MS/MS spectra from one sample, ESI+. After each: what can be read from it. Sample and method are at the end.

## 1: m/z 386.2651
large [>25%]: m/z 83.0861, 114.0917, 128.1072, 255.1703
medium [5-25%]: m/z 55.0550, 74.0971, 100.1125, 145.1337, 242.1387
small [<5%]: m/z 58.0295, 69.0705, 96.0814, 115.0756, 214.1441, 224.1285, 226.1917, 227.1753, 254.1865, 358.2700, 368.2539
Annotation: Ion C19H36N3O5+, likely [M+H]+ of C19H35N3O5; structure open. Estimated probability 0.97. It comes off at 3.8 min.
Assigned peaks: 55.0550: C4H7+ | 74.0971: C4H12N+ | 83.0861: C6H11+ | 100.1125: C6H14N+ | 114.0917: C6H12NO+ | 128.1072: C7H14NO+ | 145.1337: C7H17N2O+ | 227.1753: C12H23N2O2+ (loss of C7H13NO3) | 242.1387: C12H20NO4+ (loss of C7H16N2O) | 255.1703: C13H23N2O3+ (loss of C6H13NO2)

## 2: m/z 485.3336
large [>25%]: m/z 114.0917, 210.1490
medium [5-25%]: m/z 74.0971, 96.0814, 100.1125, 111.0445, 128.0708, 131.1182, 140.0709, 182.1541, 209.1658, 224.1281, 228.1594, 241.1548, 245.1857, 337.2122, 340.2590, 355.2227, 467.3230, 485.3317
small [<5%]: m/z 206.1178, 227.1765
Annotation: Ion C24H45N4O6+, likely [M+H]+ of C24H44N4O6; structure open. Estimated probability 0.98. It comes off at 3.8 min.
Assigned peaks: 74.0971: C4H12N+ | 96.0814: C6H10N+ | 100.1125: C6H14N+ | 111.0445: C6H7O2+ | 114.0917: C6H12NO+ | 128.0708: C6H10NO2+ | 131.1182: C6H15N2O+ | 140.0709: C7H10NO2+ | 182.1541: C11H20NO+ | 206.1178: C12H16NO2+ | 209.1658: C12H21N2O+ | 210.1490: C12H20NO2+ | 224.1281: C12H18NO3+ | 227.1765: C12H23N2O2+ | 228.1594: C12H22NO3+ | 241.1548: C12H21N2O3+ | 245.1857: C12H25N2O3+ | 337.2122: C18H29N2O4+ (loss of C6H16N2O2) | 355.2227: C18H31N2O5+ (loss of C6H14N2O) | 467.3230: C24H43N4O5+ (loss of H2O) | 485.3317: C24H45N4O6+ (precursor)

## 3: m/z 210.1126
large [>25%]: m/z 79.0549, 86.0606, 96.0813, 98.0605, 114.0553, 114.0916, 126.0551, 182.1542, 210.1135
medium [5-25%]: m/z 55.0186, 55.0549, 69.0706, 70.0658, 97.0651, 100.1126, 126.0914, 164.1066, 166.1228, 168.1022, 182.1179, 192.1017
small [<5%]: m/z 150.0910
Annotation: The ion is C11H16NO3+. May be an in-source fragment. Estimated probability 1.00. It comes off at 3.9 min.
Assigned peaks: 55.0186: C3H3O+ (loss of C8H13NO2) | 55.0549: C4H7+ (loss of C7H9NO3) | 69.0706: C5H9+ (loss of C6H7NO3) | 70.0658: C4H8N+ (loss of C7H8O3) | 79.0549: C6H7+ (loss of C5H9NO3) | 86.0606: C4H8NO+ (loss of C7H8O2) | 96.0813: C6H10N+ (loss of C5H6O3) | 97.0651: C6H9O+ (loss of C5H7NO2) | 98.0605: C5H8NO+ (loss of C6H8O2) | 114.0553: C5H8NO2+ (loss of C6H8O) | 114.0916: C6H12NO+ (loss of C5H4O2) | 126.0551: C6H8NO2+ (loss of C5H8O) | 126.0914: C7H12NO+ (loss of C4H4O2) | 150.0910: C9H12NO+ (loss of C2H4O2) | 164.1066: C10H14NO+ (loss of CH2O2) | 166.1228: C10H16NO+ (loss of CO2) | 168.1022: C9H14NO2+ (loss of C2H2O) | 182.1179: C10H16NO2+ (loss of CO) | 192.1017: C11H14NO2+ (loss of H2O) | 210.1135: C11H16NO3+ (precursor)

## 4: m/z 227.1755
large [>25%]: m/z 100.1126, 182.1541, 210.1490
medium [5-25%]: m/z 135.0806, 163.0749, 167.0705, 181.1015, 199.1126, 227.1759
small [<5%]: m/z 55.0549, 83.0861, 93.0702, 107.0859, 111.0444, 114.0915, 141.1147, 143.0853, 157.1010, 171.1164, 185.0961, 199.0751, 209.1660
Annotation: The ion is C12H23N2O2+. Estimated probability 0.99. It comes off at 3.9 min.
Assigned peaks: 100.1126: C6H14N+ (loss of C6H9NO2) | 135.0806: C9H11O+ (loss of C3H12N2O) | 182.1541: C11H20NO+ (loss of CH3NO) | 209.1660: C12H21N2O+ (loss of H2O) | 210.1490: C12H20NO2+ (loss of NH3) | 227.1759: C12H23N2O2+ (precursor)

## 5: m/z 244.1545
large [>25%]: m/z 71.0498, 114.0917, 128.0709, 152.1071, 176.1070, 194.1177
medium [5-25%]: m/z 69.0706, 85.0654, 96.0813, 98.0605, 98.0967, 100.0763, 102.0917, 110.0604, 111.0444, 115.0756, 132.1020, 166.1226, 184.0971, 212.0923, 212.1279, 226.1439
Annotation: The ion is C12H22NO4+. Estimated probability 1.00. It comes off at 3.9 min.
Assigned peaks: 69.0706: C5H9+ (loss of C7H13NO4) | 71.0498: C4H7O+ (loss of C8H15NO3) | 85.0654: C5H9O+ (loss of C7H13NO3) | 96.0813: C6H10N+ (loss of C6H12O4) | 98.0605: C5H8NO+ (loss of C7H14O3) | 98.0967: C6H12N+ (loss of C6H10O4) | 100.0763: C5H10NO+ (loss of C7H12O3) | 102.0917: C5H12NO+ (loss of C7H10O3) | 110.0604: C6H8NO+ (loss of C6H14O3) | 111.0444: C6H7O2+ (loss of C6H15NO2) | 114.0917: C6H12NO+ (loss of C6H10O3) | 115.0756: C6H11O2+ (loss of C6H11NO2) | 128.0709: C6H10NO2+ (loss of C6H12O2) | 132.1020: C6H14NO2+ (loss of C6H8O2) | 152.1071: C9H14NO+ (loss of C3H8O3) | 166.1226: C10H16NO+ (loss of C2H6O3) | 176.1070: C11H14NO+ (loss of CH8O3) | 184.0971: C9H14NO3+ (loss of C3H8O) | 194.1177: C11H16NO2+ (loss of CH6O2) | 212.1279: C11H18NO3+ (loss of CH4O) | 226.1439: C12H20NO3+ (loss of H2O)

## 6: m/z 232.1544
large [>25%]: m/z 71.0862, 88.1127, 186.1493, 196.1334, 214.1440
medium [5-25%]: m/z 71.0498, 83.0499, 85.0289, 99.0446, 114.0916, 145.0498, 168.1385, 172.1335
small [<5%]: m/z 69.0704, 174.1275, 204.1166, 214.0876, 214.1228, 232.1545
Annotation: The ion is C11H22NO4+. Estimated probability 1.00. It comes off at 4.0 min.
Assigned peaks: 71.0498: C4H7O+ (loss of C7H15NO3) | 71.0862: C5H11+ (loss of C6H11NO4) | 83.0499: C5H7O+ (loss of C6H15NO3) | 85.0289: C4H5O2+ (loss of C7H17NO2) | 88.1127: C5H14N+ (loss of C6H8O4) | 99.0446: C5H7O2+ (loss of C6H15NO2) | 114.0916: C6H12NO+ (loss of C5H10O3) | 145.0498: C6H9O4+ (loss of C5H13N) | 168.1385: C10H18NO+ (loss of CH2O2 + H2O) | 172.1335: C9H18NO2+ (loss of C2H4O2) | 186.1493: C10H20NO2+ (loss of CH2O2) | 196.1334: C11H18NO2+ (loss of 2 H2O) | 214.1440: C11H20NO3+ (loss of H2O) | 232.1545: C11H22NO4+ (precursor)

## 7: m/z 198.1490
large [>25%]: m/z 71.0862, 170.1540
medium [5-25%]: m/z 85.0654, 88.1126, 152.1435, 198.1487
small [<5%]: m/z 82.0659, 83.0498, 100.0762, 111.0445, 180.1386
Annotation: The ion is C11H20NO2+. Estimated probability 1.00. It comes off at 4.1 min.
Assigned peaks: 71.0862: C5H11+ (loss of C6H9NO2) | 85.0654: C5H9O+ (loss of C6H11NO) | 88.1126: C5H14N+ (loss of C6H6O2) | 152.1435: C10H18N+ (loss of CH2O2) | 170.1540: C10H20NO+ (loss of CO) | 198.1487: C11H20NO2+ (precursor)

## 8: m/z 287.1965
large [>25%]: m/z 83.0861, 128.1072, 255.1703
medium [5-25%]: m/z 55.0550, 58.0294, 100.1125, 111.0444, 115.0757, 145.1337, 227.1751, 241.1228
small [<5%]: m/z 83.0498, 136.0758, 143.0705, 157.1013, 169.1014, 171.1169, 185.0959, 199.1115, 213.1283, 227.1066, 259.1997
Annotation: Ion C14H27N2O4+, likely [M+H]+ of C14H26N2O4; structure open. Estimated probability 0.97. It comes off at 4.1 min.
Assigned peaks: 55.0550: C4H7+ | 58.0294: C2H4NO+ | 83.0861: C6H11+ | 100.1125: C6H14N+ (loss of C8H13NO4) | 111.0444: C6H7O2+ (loss of C8H20N2O2) | 115.0757: C6H11O2+ (loss of C8H16N2O2) | 128.1072: C7H14NO+ (loss of C7H13NO3) | 145.1337: C7H17N2O+ (loss of C7H10O3) | 227.1751: C12H23N2O2+ (loss of C2H4O2) | 255.1703: C13H23N2O3+ (loss of CH4O)

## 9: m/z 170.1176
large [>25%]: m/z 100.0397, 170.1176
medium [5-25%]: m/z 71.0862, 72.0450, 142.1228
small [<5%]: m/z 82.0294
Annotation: The ion is C9H16NO2+. Estimated probability 1.00. It comes off at 4.1 min.
Assigned peaks: 71.0862: C5H11+ (loss of C4H5NO2) | 72.0450: C3H6NO+ (loss of C6H10O) | 100.0397: C4H6NO2+ (loss of C5H10) | 142.1228: C8H16NO+ (loss of CO) | 170.1176: C9H16NO2+ (precursor)

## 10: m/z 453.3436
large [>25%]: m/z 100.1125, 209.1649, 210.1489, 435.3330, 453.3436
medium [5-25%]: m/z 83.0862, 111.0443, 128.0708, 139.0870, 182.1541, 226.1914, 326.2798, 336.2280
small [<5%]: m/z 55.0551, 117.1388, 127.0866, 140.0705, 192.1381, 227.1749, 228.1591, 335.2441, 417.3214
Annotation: The ion is C24H45N4O4+. Estimated probability 1.00. It comes off at 4.1 min.
Assigned peaks: 55.0551: C4H7+ | 83.0862: C6H11+ | 100.1125: C6H14N+ | 111.0443: C6H7O2+ | 127.0866: C6H11N2O+ | 128.0708: C6H10NO2+ | 139.0870: C7H11N2O+ | 140.0705: C7H10NO2+ | 182.1541: C11H20NO+ | 209.1649: C12H21N2O+ | 210.1489: C12H20NO2+ | 226.1914: C12H24N3O+ | 228.1591: C12H22NO3+ | 435.3330: C24H43N4O3+ (loss of H2O) | 453.3436: C24H45N4O4+ (precursor)

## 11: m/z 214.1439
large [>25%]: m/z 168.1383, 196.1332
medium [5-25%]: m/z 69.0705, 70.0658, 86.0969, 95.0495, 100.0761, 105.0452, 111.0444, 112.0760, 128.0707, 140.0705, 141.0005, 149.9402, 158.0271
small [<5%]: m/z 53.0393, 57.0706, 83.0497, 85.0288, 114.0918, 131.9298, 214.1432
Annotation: The ion is C11H20NO3+. Estimated probability 1.00. It comes off at 4.2 min.
Assigned peaks: 53.0393: C4H5+ (loss of C7H15NO3) | 69.0705: C5H9+ (loss of C6H11NO3) | 70.0658: C4H8N+ (loss of C7H12O3) | 86.0969: C5H12N+ (loss of C6H8O3) | 95.0495: C6H7O+ (loss of C5H13NO2) | 100.0761: C5H10NO+ (loss of C6H10O2) | 111.0444: C6H7O2+ (loss of C5H13NO) | 112.0760: C6H10NO+ (loss of C5H10O2) | 128.0707: C6H10NO2+ (loss of C5H10O) | 140.0705: C7H10NO2+ (loss of C4H10O) | 168.1383: C10H18NO+ (loss of CH2O2) | 196.1332: C11H18NO2+ (loss of H2O) | 214.1432: C11H20NO3+ (precursor)

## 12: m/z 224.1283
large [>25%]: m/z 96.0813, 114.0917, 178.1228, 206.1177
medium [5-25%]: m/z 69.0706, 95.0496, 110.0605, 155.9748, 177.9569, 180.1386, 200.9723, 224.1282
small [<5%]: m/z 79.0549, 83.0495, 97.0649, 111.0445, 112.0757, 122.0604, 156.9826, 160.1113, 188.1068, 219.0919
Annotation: The ion is C12H18NO3+. Estimated probability 1.00. It comes off at 4.2 min.
Assigned peaks: 69.0706: C5H9+ (loss of C7H9NO3) | 79.0549: C6H7+ (loss of C6H11NO3) | 95.0496: C6H7O+ (loss of C6H11NO2) | 96.0813: C6H10N+ (loss of C6H8O3) | 110.0605: C6H8NO+ (loss of C6H10O2) | 111.0445: C6H7O2+ (loss of C6H11NO) | 114.0917: C6H12NO+ (loss of C6H6O2) | 122.0604: C7H8NO+ (loss of C5H10O2) | 178.1228: C11H16NO+ (loss of CH2O2) | 180.1386: C11H18NO+ (loss of CO2) | 206.1177: C12H16NO2+ (loss of H2O) | 224.1282: C12H18NO3+ (precursor)

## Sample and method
Source given for the study: environmental samples
Acquired on: Q Exactive
Material: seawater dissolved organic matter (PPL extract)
Method: LC-MS/MS positive mode, Q Exactive
Setting: shipboard incubation experiment
Project: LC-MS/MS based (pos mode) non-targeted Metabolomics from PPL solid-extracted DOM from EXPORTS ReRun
